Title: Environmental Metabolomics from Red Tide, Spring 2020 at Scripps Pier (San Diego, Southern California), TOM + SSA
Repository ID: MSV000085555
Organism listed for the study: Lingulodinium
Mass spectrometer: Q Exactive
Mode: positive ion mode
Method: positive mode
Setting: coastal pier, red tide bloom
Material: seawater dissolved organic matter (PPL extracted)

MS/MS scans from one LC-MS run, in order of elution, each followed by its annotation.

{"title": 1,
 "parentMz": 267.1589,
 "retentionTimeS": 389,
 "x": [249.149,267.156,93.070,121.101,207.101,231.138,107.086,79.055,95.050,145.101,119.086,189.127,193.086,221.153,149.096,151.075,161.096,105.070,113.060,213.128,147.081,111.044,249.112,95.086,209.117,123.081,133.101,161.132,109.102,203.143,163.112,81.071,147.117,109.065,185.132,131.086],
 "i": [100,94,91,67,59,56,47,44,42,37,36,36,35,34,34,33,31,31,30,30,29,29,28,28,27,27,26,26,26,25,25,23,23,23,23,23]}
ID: Unknown.

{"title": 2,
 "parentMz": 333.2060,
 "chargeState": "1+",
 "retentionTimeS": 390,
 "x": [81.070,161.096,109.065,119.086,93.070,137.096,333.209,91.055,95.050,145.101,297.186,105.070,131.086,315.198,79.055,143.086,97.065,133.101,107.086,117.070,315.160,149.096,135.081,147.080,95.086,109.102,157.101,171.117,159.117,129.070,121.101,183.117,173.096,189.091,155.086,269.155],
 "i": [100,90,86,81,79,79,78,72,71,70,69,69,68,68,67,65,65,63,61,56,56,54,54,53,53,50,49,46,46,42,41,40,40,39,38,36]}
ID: The ion is C20H29O4+. Estimated probability 1.00.
Peak formulas, by exact mass: m/z 79.055 C6H7+; m/z 81.070 C6H9+; m/z 91.055 C7H7+; m/z 93.070 C7H9+; m/z 95.050 C6H7O+; m/z 95.086 C7H11+; m/z 97.065 C6H9O+; m/z 105.070 C8H9+; m/z 107.086 C8H11+; m/z 109.065 C7H9O+; m/z 109.102 C8H13+; m/z 117.070 C9H9+; m/z 119.086 C9H11+; m/z 121.101 C9H13+; m/z 129.070 C10H9+; m/z 131.086 C10H11+; m/z 133.101 C10H13+; m/z 135.081 C9H11O+; m/z 137.096 C9H13O+; m/z 143.086 C11H11+; m/z 145.101 C11H13+; m/z 147.080 C10H11O+; m/z 149.096 C10H13O+; m/z 155.086 C12H11+; m/z 157.101 C12H13+; m/z 159.117 C12H15+; m/z 161.096 C11H13O+; m/z 171.117 C13H15+; m/z 173.096 C12H13O+; m/z 183.117 C14H15+; m/z 189.091 C12H13O2+; m/z 269.155 C18H21O2+ (loss of C2H8O2); m/z 333.209 precursor

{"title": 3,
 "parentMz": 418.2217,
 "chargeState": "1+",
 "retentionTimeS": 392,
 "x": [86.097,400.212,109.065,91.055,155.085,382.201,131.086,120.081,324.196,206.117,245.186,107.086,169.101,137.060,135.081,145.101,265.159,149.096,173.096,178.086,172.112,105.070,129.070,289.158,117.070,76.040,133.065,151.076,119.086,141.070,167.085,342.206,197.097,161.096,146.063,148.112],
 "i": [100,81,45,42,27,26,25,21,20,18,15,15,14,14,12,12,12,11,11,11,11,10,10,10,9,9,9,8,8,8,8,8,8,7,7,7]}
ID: The ion is C23H32NO6+. Estimated probability 0.99.
Peak formulas, by exact mass: m/z 76.040 C2H6NO2+; m/z 86.097 C5H12N+; m/z 91.055 C7H7+; m/z 105.070 C8H9+; m/z 107.086 C8H11+; m/z 109.065 C7H9O+; m/z 117.070 C9H9+; m/z 119.086 C9H11+; m/z 129.070 C10H9+; m/z 131.086 C10H11+; m/z 133.065 C9H9O+; m/z 135.081 C9H11O+; m/z 137.060 C8H9O2+; m/z 141.070 C11H9+; m/z 145.101 C11H13+; m/z 148.112 C10H14N+; m/z 149.096 C10H13O+; m/z 151.076 C9H11O2+; m/z 155.085 C12H11+; m/z 161.096 C11H13O+; m/z 167.085 C13H11+; m/z 169.101 C13H13+; m/z 172.112 C12H14N+; m/z 173.096 C12H13O+; m/z 178.086 C10H12NO2+; m/z 197.097 C14H13O+; m/z 206.117 C12H16NO2+; m/z 265.159 C19H21O+; m/z 289.158 C21H21O+; m/z 324.196 C21H26NO2+ (loss of C2H6O4); m/z 342.206 C21H28NO3+ (loss of C2H4O3); m/z 382.201 C23H28NO4+ (loss of 2 H2O); m/z 400.212 C23H30NO5+ (loss of H2O)

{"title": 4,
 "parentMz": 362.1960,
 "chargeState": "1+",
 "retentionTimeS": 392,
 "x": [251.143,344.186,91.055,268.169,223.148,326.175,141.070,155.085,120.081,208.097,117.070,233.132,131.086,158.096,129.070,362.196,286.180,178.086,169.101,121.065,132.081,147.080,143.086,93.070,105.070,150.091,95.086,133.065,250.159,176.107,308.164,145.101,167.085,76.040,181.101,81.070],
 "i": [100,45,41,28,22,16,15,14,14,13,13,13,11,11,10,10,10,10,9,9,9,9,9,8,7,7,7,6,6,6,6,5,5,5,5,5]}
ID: The ion is C20H28NO5+. Estimated probability 1.00.
Peak formulas, by exact mass: m/z 76.040 C2H6NO2+; m/z 81.070 C6H9+; m/z 91.055 C7H7+; m/z 93.070 C7H9+; m/z 95.086 C7H11+; m/z 105.070 C8H9+; m/z 117.070 C9H9+; m/z 121.065 C8H9O+; m/z 129.070 C10H9+; m/z 131.086 C10H11+; m/z 132.081 C9H10N+; m/z 133.065 C9H9O+; m/z 141.070 C11H9+; m/z 143.086 C11H11+; m/z 145.101 C11H13+; m/z 147.080 C10H11O+; m/z 150.091 C9H12NO+; m/z 155.085 C12H11+; m/z 158.096 C11H12N+; m/z 167.085 C13H11+; m/z 169.101 C13H13+; m/z 176.107 C11H14NO+; m/z 178.086 C10H12NO2+; m/z 181.101 C14H13+; m/z 208.097 C11H14NO3+; m/z 223.148 C17H19+; m/z 233.132 C18H17+; m/z 250.159 C18H20N+; m/z 251.143 C18H19O+; m/z 268.169 C18H22NO+ (loss of C2H6O4); m/z 286.180 C18H24NO2+ (loss of C2H4O3); m/z 308.164 C20H22NO2+ (loss of 3 H2O); m/z 326.175 C20H24NO3+ (loss of 2 H2O); m/z 344.186 C20H26NO4+ (loss of H2O); m/z 362.196 precursor

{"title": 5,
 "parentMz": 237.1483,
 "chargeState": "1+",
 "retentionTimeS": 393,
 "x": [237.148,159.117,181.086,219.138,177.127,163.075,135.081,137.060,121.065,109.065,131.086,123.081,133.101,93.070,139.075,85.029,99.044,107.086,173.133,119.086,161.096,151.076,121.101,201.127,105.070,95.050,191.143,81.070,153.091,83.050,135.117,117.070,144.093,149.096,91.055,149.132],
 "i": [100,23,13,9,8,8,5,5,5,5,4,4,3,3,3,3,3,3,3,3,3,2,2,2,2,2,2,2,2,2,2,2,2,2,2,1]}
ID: Likely formula C14H20O3 ([M+H]+, ion C14H21O3+). Estimated probability 0.90.
Peak formulas, by exact mass: m/z 81.070 C6H9+; m/z 83.050 C5H7O+; m/z 85.029 C4H5O2+; m/z 91.055 C7H7+; m/z 93.070 C7H9+; m/z 95.050 C6H7O+; m/z 99.044 C5H7O2+; m/z 105.070 C8H9+; m/z 107.086 C8H11+; m/z 109.065 C7H9O+; m/z 117.070 C9H9+; m/z 119.086 C9H11+; m/z 121.065 C8H9O+; m/z 121.101 C9H13+; m/z 123.081 C8H11O+; m/z 131.086 C10H11+; m/z 133.101 C10H13+; m/z 135.081 C9H11O+; m/z 135.117 C10H15+; m/z 137.060 C8H9O2+; m/z 139.075 C8H11O2+ (loss of C6H10O); m/z 149.096 C10H13O+ (loss of C4H8O2); m/z 149.132 C11H17+ (loss of C3H4O3); m/z 151.076 C9H11O2+ (loss of C5H10O); m/z 153.091 C9H13O2+ (loss of C5H8O); m/z 159.117 C12H15+ (loss of C2H6O3); m/z 161.096 C11H13O+ (loss of C3H8O2); m/z 163.075 C10H11O2+ (loss of C4H10O); m/z 173.133 C13H17+ (loss of CH2O2 + H2O); m/z 177.127 C12H17O+ (loss of C2H4O2); m/z 181.086 C10H13O3+ (loss of C4H8); m/z 191.143 C13H19O+ (loss of CH2O2); m/z 201.127 C14H17O+ (loss of 2 H2O); m/z 219.138 C14H19O2+ (loss of H2O); m/z 237.148 precursor

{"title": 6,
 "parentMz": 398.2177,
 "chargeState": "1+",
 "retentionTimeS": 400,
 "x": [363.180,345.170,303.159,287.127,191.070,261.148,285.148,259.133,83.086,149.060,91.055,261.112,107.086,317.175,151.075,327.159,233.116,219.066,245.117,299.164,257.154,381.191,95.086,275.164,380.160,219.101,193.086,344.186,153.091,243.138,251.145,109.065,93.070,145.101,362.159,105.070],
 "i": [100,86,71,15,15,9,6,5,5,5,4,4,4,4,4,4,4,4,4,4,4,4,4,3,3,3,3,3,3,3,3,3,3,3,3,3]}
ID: Likely formula C20H28O7 ([M+NH4]+, ion C20H32NO7+). Estimated probability 0.97.
Peak formulas, by exact mass: m/z 83.086 C6H11+; m/z 91.055 C7H7+; m/z 107.086 C8H11+; m/z 149.060 C9H9O2+; m/z 151.075 C9H11O2+; m/z 191.070 C11H11O3+; m/z 261.148 C16H21O3+; m/z 285.148 C18H21O3+; m/z 287.127 C17H19O4+; m/z 303.159 C18H23O4+ (loss of C2H9NO3); m/z 317.175 C19H25O4+ (loss of CH7NO3); m/z 327.159 C20H23O4+ (loss of H9NO3); m/z 345.170 C20H25O5+ (loss of 2 H2O + NH3); m/z 363.180 C20H27O6+ (loss of H2O + NH3)

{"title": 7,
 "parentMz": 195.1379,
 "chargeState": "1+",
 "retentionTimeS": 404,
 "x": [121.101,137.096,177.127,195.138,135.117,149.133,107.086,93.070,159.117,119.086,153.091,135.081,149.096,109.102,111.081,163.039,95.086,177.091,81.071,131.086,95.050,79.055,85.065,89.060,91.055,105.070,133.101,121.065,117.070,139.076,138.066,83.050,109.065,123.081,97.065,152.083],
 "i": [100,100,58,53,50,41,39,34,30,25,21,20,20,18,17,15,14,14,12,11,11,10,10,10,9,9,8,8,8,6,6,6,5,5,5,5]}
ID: The ion is C12H19O2+. Estimated probability 1.00.
Peak formulas, by exact mass: m/z 79.055 C6H7+; m/z 81.071 C6H9+; m/z 83.050 C5H7O+; m/z 85.065 C5H9O+; m/z 91.055 C7H7+; m/z 93.070 C7H9+; m/z 95.050 C6H7O+; m/z 95.086 C7H11+; m/z 97.065 C6H9O+ (loss of C6H10O); m/z 105.070 C8H9+ (loss of C4H10O2); m/z 107.086 C8H11+ (loss of C4H8O2); m/z 109.065 C7H9O+ (loss of C5H10O); m/z 109.102 C8H13+ (loss of C4H6O2); m/z 111.081 C7H11O+ (loss of C5H8O); m/z 117.070 C9H9+ (loss of C3H10O2); m/z 119.086 C9H11+ (loss of C3H8O2); m/z 121.065 C8H9O+ (loss of C4H10O); m/z 121.101 C9H13+ (loss of C3H6O2); m/z 123.081 C8H11O+ (loss of C4H8O); m/z 131.086 C10H11+ (loss of C2H8O2); m/z 133.101 C10H13+ (loss of C2H6O2); m/z 135.081 C9H11O+ (loss of C3H8O); m/z 135.117 C10H15+ (loss of C2H4O2); m/z 137.096 C9H13O+ (loss of C3H6O); m/z 139.076 C8H11O2+ (loss of C4H8); m/z 149.096 C10H13O+ (loss of C2H6O); m/z 149.133 C11H17+ (loss of CH2O2); m/z 153.091 C9H13O2+ (loss of C3H6); m/z 159.117 C12H15+ (loss of 2 H2O); m/z 177.127 C12H17O+ (loss of H2O); m/z 195.138 precursor

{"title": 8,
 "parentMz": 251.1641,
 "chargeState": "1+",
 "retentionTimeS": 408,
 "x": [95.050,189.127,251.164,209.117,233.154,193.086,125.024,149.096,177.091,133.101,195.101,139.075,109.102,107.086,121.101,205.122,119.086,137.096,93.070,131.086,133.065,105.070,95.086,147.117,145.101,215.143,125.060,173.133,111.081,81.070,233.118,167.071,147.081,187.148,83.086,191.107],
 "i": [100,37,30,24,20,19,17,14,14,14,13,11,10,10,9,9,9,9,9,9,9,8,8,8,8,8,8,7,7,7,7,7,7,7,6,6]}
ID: The ion is C15H23O3+. Estimated probability 1.00.
Peak formulas, by exact mass: m/z 81.070 C6H9+; m/z 83.086 C6H11+; m/z 93.070 C7H9+; m/z 95.050 C6H7O+; m/z 95.086 C7H11+; m/z 105.070 C8H9+; m/z 107.086 C8H11+; m/z 109.102 C8H13+; m/z 111.081 C7H11O+; m/z 119.086 C9H11+; m/z 121.101 C9H13+; m/z 125.024 C6H5O3+; m/z 125.060 C7H9O2+; m/z 131.086 C10H11+; m/z 133.065 C9H9O+; m/z 133.101 C10H13+; m/z 137.096 C9H13O+; m/z 139.075 C8H11O2+; m/z 145.101 C11H13+; m/z 147.081 C10H11O+; m/z 147.117 C11H15+; m/z 149.096 C10H13O+; m/z 167.071 C9H11O3+ (loss of C6H12); m/z 173.133 C13H17+ (loss of C2H6O3); m/z 177.091 C11H13O2+ (loss of C4H10O); m/z 187.148 C14H19+ (loss of CH2O2 + H2O); m/z 189.127 C13H17O+ (loss of C2H6O2); m/z 191.107 C12H15O2+ (loss of C3H8O); m/z 193.086 C11H13O3+ (loss of C4H10); m/z 195.101 C11H15O3+ (loss of C4H8); m/z 205.122 C13H17O2+ (loss of C2H6O); m/z 209.117 C12H17O3+ (loss of C3H6); m/z 215.143 C15H19O+ (loss of 2 H2O); m/z 233.154 C15H21O2+ (loss of H2O); m/z 251.164 precursor

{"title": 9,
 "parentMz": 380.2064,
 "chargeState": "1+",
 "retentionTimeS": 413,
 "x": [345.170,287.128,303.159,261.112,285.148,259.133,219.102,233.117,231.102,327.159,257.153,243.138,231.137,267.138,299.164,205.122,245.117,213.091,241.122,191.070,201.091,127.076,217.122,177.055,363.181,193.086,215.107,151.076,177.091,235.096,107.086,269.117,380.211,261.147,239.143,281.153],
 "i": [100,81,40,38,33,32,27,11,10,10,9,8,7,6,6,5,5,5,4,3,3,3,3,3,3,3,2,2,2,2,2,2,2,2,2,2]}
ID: Likely formula C20H26O6 ([M+NH4]+, ion C20H30NO6+). Estimated probability 0.99.
Peak formulas, by exact mass: m/z 205.122 C13H17O2+; m/z 219.102 C13H15O3+; m/z 231.102 C14H15O3+; m/z 231.137 C15H19O2+; m/z 233.117 C14H17O3+; m/z 243.138 C16H19O2+; m/z 245.117 C15H17O3+; m/z 257.153 C17H21O2+; m/z 259.133 C16H19O3+; m/z 261.112 C15H17O4+; m/z 267.138 C18H19O2+; m/z 285.148 C18H21O3+ (loss of C2H9NO3); m/z 287.128 C17H19O4+ (loss of C3H11NO2); m/z 299.164 C19H23O3+ (loss of CH7NO3); m/z 303.159 C18H23O4+ (loss of C2H7NO2); m/z 327.159 C20H23O4+ (loss of 2 H2O + NH3); m/z 345.170 C20H25O5+ (loss of H2O + NH3); m/z 380.211 precursor

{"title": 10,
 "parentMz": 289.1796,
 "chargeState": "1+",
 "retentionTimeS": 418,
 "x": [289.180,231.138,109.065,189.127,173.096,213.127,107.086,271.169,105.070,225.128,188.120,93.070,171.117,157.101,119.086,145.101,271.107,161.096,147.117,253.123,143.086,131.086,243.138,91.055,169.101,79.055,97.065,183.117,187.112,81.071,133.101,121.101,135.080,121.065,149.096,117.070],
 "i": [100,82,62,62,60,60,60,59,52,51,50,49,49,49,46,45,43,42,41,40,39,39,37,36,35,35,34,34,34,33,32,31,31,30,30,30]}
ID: The ion is C18H25O3+. Estimated probability 0.99.
Structure candidates for C18H24O3 [M+H]+, most likely first: 0.17 CC(=O)CCC1=C2CCC3(C)C(=O)CCC3C2CCC1=O; 0.83 something else
Peak formulas, by exact mass: m/z 79.055 C6H7+; m/z 81.071 C6H9+; m/z 91.055 C7H7+; m/z 93.070 C7H9+; m/z 97.065 C6H9O+; m/z 105.070 C8H9+; m/z 107.086 C8H11+; m/z 109.065 C7H9O+; m/z 117.070 C9H9+; m/z 119.086 C9H11+; m/z 121.065 C8H9O+; m/z 121.101 C9H13+; m/z 131.086 C10H11+; m/z 133.101 C10H13+; m/z 135.080 C9H11O+; m/z 143.086 C11H11+; m/z 145.101 C11H13+; m/z 147.117 C11H15+; m/z 149.096 C10H13O+; m/z 157.101 C12H13+; m/z 161.096 C11H13O+; m/z 169.101 C13H13+; m/z 171.117 C13H15+; m/z 173.096 C12H13O+; m/z 183.117 C14H15+; m/z 187.112 C13H15O+; m/z 188.120 C13H16O+•; m/z 189.127 C13H17O+; m/z 213.127 C15H17O+ (loss of C3H8O2); m/z 225.128 C16H17O+ (loss of C2H8O2); m/z 231.138 C15H19O2+ (loss of C3H6O); m/z 243.138 C16H19O2+ (loss of C2H6O); m/z 271.169 C18H23O2+ (loss of H2O); m/z 289.180 precursor

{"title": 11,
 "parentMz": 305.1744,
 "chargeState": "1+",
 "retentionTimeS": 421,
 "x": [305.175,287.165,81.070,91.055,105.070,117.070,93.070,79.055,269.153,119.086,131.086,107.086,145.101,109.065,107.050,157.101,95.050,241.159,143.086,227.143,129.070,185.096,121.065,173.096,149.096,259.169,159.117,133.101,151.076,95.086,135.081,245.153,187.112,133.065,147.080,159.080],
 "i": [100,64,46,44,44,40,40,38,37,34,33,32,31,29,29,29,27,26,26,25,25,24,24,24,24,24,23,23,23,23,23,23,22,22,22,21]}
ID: The ion is C18H25O4+. Estimated probability 1.00.
Peak formulas, by exact mass: m/z 79.055 C6H7+; m/z 81.070 C6H9+; m/z 91.055 C7H7+; m/z 93.070 C7H9+; m/z 95.050 C6H7O+; m/z 95.086 C7H11+; m/z 105.070 C8H9+; m/z 107.050 C7H7O+; m/z 107.086 C8H11+; m/z 109.065 C7H9O+; m/z 117.070 C9H9+; m/z 119.086 C9H11+; m/z 121.065 C8H9O+; m/z 129.070 C10H9+; m/z 131.086 C10H11+; m/z 133.065 C9H9O+; m/z 133.101 C10H13+; m/z 135.081 C9H11O+; m/z 143.086 C11H11+; m/z 145.101 C11H13+; m/z 147.080 C10H11O+; m/z 149.096 C10H13O+; m/z 151.076 C9H11O2+; m/z 157.101 C12H13+; m/z 159.080 C11H11O+; m/z 159.117 C12H15+; m/z 173.096 C12H13O+; m/z 185.096 C13H13O+; m/z 187.112 C13H15O+; m/z 227.143 C16H19O+ (loss of C2H6O3); m/z 241.159 C17H21O+ (loss of CH2O2 + H2O); m/z 245.153 C16H21O2+ (loss of C2H4O2); m/z 259.169 C17H23O2+ (loss of CH2O2); m/z 287.165 C18H23O3+ (loss of H2O); m/z 305.175 precursor

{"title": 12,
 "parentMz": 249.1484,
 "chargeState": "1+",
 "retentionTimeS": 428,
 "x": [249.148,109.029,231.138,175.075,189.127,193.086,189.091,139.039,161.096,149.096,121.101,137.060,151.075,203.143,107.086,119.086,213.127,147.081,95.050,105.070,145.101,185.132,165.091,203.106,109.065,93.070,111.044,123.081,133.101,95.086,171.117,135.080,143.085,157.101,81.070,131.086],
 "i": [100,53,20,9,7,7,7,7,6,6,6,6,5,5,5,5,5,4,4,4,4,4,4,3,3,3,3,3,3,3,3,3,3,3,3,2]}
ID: The ion is C15H21O3+. Estimated probability 1.00.
Peak formulas, by exact mass: m/z 81.070 C6H9+; m/z 93.070 C7H9+; m/z 95.050 C6H7O+; m/z 95.086 C7H11+; m/z 105.070 C8H9+; m/z 107.086 C8H11+; m/z 109.029 C6H5O2+; m/z 109.065 C7H9O+; m/z 111.044 C6H7O2+; m/z 119.086 C9H11+; m/z 121.101 C9H13+; m/z 123.081 C8H11O+; m/z 131.086 C10H11+; m/z 133.101 C10H13+; m/z 135.080 C9H11O+; m/z 137.060 C8H9O2+; m/z 139.039 C7H7O3+; m/z 143.085 C11H11+; m/z 145.101 C11H13+; m/z 147.081 C10H11O+; m/z 149.096 C10H13O+; m/z 151.075 C9H11O2+ (loss of C6H10O); m/z 157.101 C12H13+ (loss of C3H8O3); m/z 161.096 C11H13O+ (loss of C4H8O2); m/z 165.091 C10H13O2+ (loss of C5H8O); m/z 171.117 C13H15+ (loss of C2H6O3); m/z 175.075 C11H11O2+ (loss of C4H10O); m/z 185.132 C14H17+ (loss of CH2O2 + H2O); m/z 189.091 C12H13O2+ (loss of C3H8O); m/z 189.127 C13H17O+ (loss of C2H4O2); m/z 193.086 C11H13O3+ (loss of C4H8); m/z 203.106 C13H15O2+ (loss of C2H6O); m/z 203.143 C14H19O+ (loss of CH2O2); m/z 213.127 C15H17O+ (loss of 2 H2O); m/z 231.138 C15H19O2+ (loss of H2O); m/z 249.148 precursor
